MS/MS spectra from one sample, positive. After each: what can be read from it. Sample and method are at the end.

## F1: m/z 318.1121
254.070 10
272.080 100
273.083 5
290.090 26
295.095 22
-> No confident match or formula. RT 4.6 min.

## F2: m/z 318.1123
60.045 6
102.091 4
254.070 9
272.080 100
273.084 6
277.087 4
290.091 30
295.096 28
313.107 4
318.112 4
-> No confident match or formula. RT 4.8 min.

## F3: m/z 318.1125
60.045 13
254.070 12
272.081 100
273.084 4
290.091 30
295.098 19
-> No confident match or formula. RT 5.2 min.

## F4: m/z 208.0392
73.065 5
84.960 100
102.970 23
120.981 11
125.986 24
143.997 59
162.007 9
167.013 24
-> Not annotated. RT 5.2 min.

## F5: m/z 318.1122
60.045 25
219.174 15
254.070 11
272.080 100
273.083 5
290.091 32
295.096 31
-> Not annotated. RT 5.3 min.

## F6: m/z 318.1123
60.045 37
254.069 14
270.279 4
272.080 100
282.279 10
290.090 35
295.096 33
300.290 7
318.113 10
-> No confident match or formula. RT 6.1 min.

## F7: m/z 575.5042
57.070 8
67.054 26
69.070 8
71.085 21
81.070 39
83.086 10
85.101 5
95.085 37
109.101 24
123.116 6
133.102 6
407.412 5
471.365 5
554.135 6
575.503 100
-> Formula only (level 4): ion C37H67O4+; adduct uncertain. RT 6.2 min.
Fragment ions: 575.503 precursor | 123.116 C9H15+ | 109.101 C8H13+ | 95.085 C7H11+ | 85.101 C6H13+ | 83.086 C6H11+ | 81.070 C6H9+ | 71.085 C5H11+ | 69.070 C5H9+ | 67.054 C5H7+ | 57.070 C4H9+

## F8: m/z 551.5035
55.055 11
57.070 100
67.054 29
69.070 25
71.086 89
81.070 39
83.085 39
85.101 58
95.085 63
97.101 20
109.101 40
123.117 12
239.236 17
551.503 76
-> The ion is C35H67O4+. Class: Glycerolipids. Confidence 1.00. RT 8.0 min.
Fragment ions: 551.503 precursor | 239.236 C16H31O+ | 123.117 C9H15+ | 109.101 C8H13+ | 97.101 C7H13+ | 95.085 C7H11+ | 85.101 C6H13+ | 83.085 C6H11+ | 81.070 C6H9+ | 71.086 C5H11+ | 69.070 C5H9+ | 67.054 C5H7+ | 57.070 C4H9+ | 55.055 C4H7+

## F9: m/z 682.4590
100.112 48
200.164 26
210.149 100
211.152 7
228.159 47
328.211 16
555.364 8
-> No confident match or formula. RT 8.1 min.

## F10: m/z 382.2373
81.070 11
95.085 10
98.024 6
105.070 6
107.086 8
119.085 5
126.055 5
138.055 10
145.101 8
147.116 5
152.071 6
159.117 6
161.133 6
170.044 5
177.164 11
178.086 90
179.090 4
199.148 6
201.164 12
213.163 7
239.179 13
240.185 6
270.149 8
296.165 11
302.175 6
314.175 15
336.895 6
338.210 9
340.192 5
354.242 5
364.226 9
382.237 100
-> The ion is C24H32NO3+. Confidence 0.99. RT 8.3 min.
Fragment ions: 382.237 precursor | 364.226 C24H30NO2+ | 354.242 C23H32NO2+ | 338.210 C22H28NO2+ | 314.175 C19H24NO3+ | 302.175 C18H24NO3+ | 296.165 C19H22NO2+ | 270.149 C17H20NO2+ | 239.179 C18H23+ | 213.163 C16H21+ | 201.164 C15H21+ | 199.148 C15H19+ | 178.086 C10H12NO2+ | 177.164 C13H21+ | 161.133 C12H17+ | 159.117 C12H15+ | 152.071 C8H10NO2+ | 147.116 C11H15+ | 145.101 C11H13+ | 138.055 C7H8NO2+ | 126.055 C6H8NO2+ | 119.085 C9H11+ | 107.086 C8H11+ | 105.070 C8H9+ | 98.024 C4H4NO2+ | 95.085 C7H11+ | 81.070 C6H9+

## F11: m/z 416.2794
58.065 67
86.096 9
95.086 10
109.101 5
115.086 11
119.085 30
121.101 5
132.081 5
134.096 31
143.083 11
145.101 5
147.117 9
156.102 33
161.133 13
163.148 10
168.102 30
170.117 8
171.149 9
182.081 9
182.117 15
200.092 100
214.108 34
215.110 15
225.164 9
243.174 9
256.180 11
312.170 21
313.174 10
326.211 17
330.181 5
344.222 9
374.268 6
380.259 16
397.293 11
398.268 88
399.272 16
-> C25H38NO4+; most likely C25H37NO4 as [M+H]+. No structure assigned. Confidence 0.97. RT 8.4 min.
Fragment ions: 398.268 C25H36NO3+ | 380.259 C25H34NO2+ | 374.268 C23H36NO3+ | 344.222 C21H30NO3+ | 326.211 C21H28NO2+ | 243.174 C17H23O+ | 225.164 C17H21+ | 214.108 C10H16NO4+ | 200.092 C9H14NO4+ | 182.117 C10H16NO2+ | 182.081 C9H12NO3+ | 170.117 C9H16NO2+ | 168.102 C9H14NO2+ | 163.148 C12H19+ | 161.133 C12H17+ | 156.102 C8H14NO2+ | 147.117 C11H15+ | 145.101 C11H13+ | 134.096 C9H12N+ | 132.081 C9H10N+ | 121.101 C9H13+ | 119.085 C9H11+ | 109.101 C8H13+ | 95.086 C7H11+ | 86.096 C5H12N+ | 58.065 C3H8N+
Possible structures for C25H37NO4 [M+H]+ (probability): 27% CC1CC(C)C2C(C=CC(C3(C)OC3C)C2C(=O)C2=C(O)C(C(C)C)N(C)C2=O)C1 | 73% none of these

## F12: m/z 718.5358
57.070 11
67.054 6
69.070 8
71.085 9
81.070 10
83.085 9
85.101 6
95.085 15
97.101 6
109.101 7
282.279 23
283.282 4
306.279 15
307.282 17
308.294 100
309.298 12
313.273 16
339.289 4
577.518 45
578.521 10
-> phosphatidylethanolamine; PE 34:1; C39H76NO8P; [M+H]+. RT 8.4 min.
Fragment ions: 577.518 C37H69O4+ | 339.289 C21H39O3+ | 313.273 C19H37O3+ | 308.294 C20H38NO+ | 306.279 C20H36NO+ | 282.279 C18H36NO+ | 109.101 C8H13+ | 97.101 C7H13+ | 95.085 C7H11+ | 85.101 C6H13+ | 83.085 C6H11+ | 81.070 C6H9+ | 71.085 C5H11+ | 69.070 C5H9+ | 67.054 C5H7+ | 57.070 C4H9+

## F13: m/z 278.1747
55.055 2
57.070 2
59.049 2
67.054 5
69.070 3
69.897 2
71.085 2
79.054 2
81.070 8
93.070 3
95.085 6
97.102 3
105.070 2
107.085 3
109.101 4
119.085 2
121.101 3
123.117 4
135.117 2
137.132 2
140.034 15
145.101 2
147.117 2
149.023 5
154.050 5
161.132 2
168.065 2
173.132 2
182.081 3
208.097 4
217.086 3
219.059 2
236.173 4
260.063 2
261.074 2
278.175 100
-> C16H24NO3+; most likely C16H23NO3 as [M+H]+. No structure assigned. Confidence 0.99. RT 8.7 min.
Fragment ions: 278.175 precursor | 208.097 C11H14NO3+ | 182.081 C9H12NO3+ | 173.132 C13H17+ | 168.065 C8H10NO3+ | 161.132 C12H17+ | 154.050 C7H8NO3+ | 149.023 C8H5O3+ | 147.117 C11H15+ | 145.101 C11H13+ | 140.034 C6H6NO3+ | 137.132 C10H17+ | 135.117 C10H15+ | 123.117 C9H15+ | 121.101 C9H13+ | 119.085 C9H11+ | 109.101 C8H13+ | 107.085 C8H11+ | 105.070 C8H9+ | 97.102 C7H13+ | 95.085 C7H11+ | 93.070 C7H9+ | 81.070 C6H9+ | 79.054 C6H7+ | 71.085 C5H11+ | 69.070 C5H9+ | 67.054 C5H7+ | 59.049 C3H7O+ | 57.070 C4H9+ | 55.055 C4H7+
Possible structures for C16H23NO3 [M+H]+ (probability): 18% Cordypyridone B, C=CC1(C)CC(C)CC(C)C1c1c(O)ccn(O)c1=O | 8% CC1CC(C)C2c3c(ccn(O)c3=O)OC(C)C2(C)C1 | 4% Asperpyridone A, COn1ccc2c(c1=O)C1C(C)CC(C)CC1C(C)O2 | 4% Hypocrellutin A, CC1CC(C)C2c3c(ccn(O)c3=O)OC(C)(C1)C2C | 3% Methyl pyridoxatin, C=CC1CC(C)CC(C)C1c1c(O)ccn(OC)c1=O | 63% none of these

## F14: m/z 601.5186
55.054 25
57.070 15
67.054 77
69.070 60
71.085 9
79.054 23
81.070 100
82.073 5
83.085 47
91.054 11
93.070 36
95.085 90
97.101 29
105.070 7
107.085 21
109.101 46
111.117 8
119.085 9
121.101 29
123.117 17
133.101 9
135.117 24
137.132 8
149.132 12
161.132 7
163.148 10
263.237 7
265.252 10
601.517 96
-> The ion is C39H69O4+. Class: Glycerolipids. Confidence 0.99. RT 8.8 min.
Fragment ions: 601.517 precursor | 265.252 C18H33O+ | 263.237 C18H31O+ | 163.148 C12H19+ | 161.132 C12H17+ | 149.132 C11H17+ | 137.132 C10H17+ | 135.117 C10H15+ | 133.101 C10H13+ | 123.117 C9H15+ | 121.101 C9H13+ | 119.085 C9H11+ | 111.117 C8H15+ | 109.101 C8H13+ | 107.085 C8H11+ | 105.070 C8H9+ | 97.101 C7H13+ | 95.085 C7H11+ | 93.070 C7H9+ | 91.054 C7H7+ | 83.085 C6H11+ | 81.070 C6H9+ | 79.054 C6H7+ | 71.085 C5H11+ | 69.070 C5H9+ | 67.054 C5H7+ | 57.070 C4H9+ | 55.054 C4H7+

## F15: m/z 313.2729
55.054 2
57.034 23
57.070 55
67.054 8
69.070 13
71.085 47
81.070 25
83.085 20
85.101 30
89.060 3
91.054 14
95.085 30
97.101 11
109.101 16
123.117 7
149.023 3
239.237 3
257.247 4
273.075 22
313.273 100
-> The ion is C19H37O3+. Class: Glycerolipids. Confidence 1.00. RT 9.2 min.
Fragment ions: 313.273 precursor | 257.247 C16H33O2+ | 239.237 C16H31O+ | 123.117 C9H15+ | 109.101 C8H13+ | 97.101 C7H13+ | 95.085 C7H11+ | 91.054 C7H7+ | 85.101 C6H13+ | 83.085 C6H11+ | 81.070 C6H9+ | 71.085 C5H11+ | 69.070 C5H9+ | 67.054 C5H7+ | 57.070 C4H9+ | 57.034 C3H5O+ | 55.054 C4H7+

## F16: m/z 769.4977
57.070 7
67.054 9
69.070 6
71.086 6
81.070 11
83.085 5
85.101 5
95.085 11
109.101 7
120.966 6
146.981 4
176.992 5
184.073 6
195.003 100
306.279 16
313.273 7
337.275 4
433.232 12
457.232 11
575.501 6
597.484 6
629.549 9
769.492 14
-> C40H75NaO10P+; most likely C40H75O10P as [M+Na]+. No structure assigned. Class: Glycerophospholipids. Confidence 0.92. RT 9.4 min.
Fragment ions: 769.492 precursor | 629.549 C39H74NaO4+ | 457.232 C21H39NaO7P+ | 433.232 C19H39NaO7P+ | 337.275 C21H37O3+ | 313.273 C19H37O3+ | 195.003 C3H9NaO6P+ | 176.992 C3H7NaO5P+ | 146.981 C2H5NaO4P+ | 109.101 C8H13+ | 95.085 C7H11+ | 85.101 C6H13+ | 83.085 C6H11+ | 81.070 C6H9+ | 71.086 C5H11+ | 69.070 C5H9+ | 67.054 C5H7+ | 57.070 C4H9+

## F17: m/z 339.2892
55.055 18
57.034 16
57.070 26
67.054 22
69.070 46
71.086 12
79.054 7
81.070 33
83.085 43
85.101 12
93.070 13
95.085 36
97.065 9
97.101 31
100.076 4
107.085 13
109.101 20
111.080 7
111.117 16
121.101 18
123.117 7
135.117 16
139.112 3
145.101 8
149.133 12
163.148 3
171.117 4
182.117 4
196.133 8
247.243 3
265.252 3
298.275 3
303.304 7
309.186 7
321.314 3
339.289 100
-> The ion is C21H39O3+. Class: Glycerolipids. Confidence 1.00. RT 9.5 min.
Fragment ions: 339.289 precursor | 265.252 C18H33O+ | 171.117 C13H15+ | 163.148 C12H19+ | 149.133 C11H17+ | 145.101 C11H13+ | 139.112 C9H15O+ | 135.117 C10H15+ | 123.117 C9H15+ | 121.101 C9H13+ | 111.117 C8H15+ | 111.080 C7H11O+ | 109.101 C8H13+ | 107.085 C8H11+ | 97.101 C7H13+ | 97.065 C6H9O+ | 95.085 C7H11+ | 93.070 C7H9+ | 85.101 C6H13+ | 83.085 C6H11+ | 81.070 C6H9+ | 79.054 C6H7+ | 71.086 C5H11+ | 69.070 C5H9+ | 67.054 C5H7+ | 57.070 C4H9+ | 57.034 C3H5O+ | 55.055 C4H7+

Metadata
MS platform: Q Exactive
Study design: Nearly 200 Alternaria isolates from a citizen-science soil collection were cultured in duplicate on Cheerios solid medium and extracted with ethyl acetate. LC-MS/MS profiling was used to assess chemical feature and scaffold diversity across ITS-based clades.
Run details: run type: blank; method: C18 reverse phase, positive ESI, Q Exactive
Study: Chemical and Genetic Fungal Diversity
Repository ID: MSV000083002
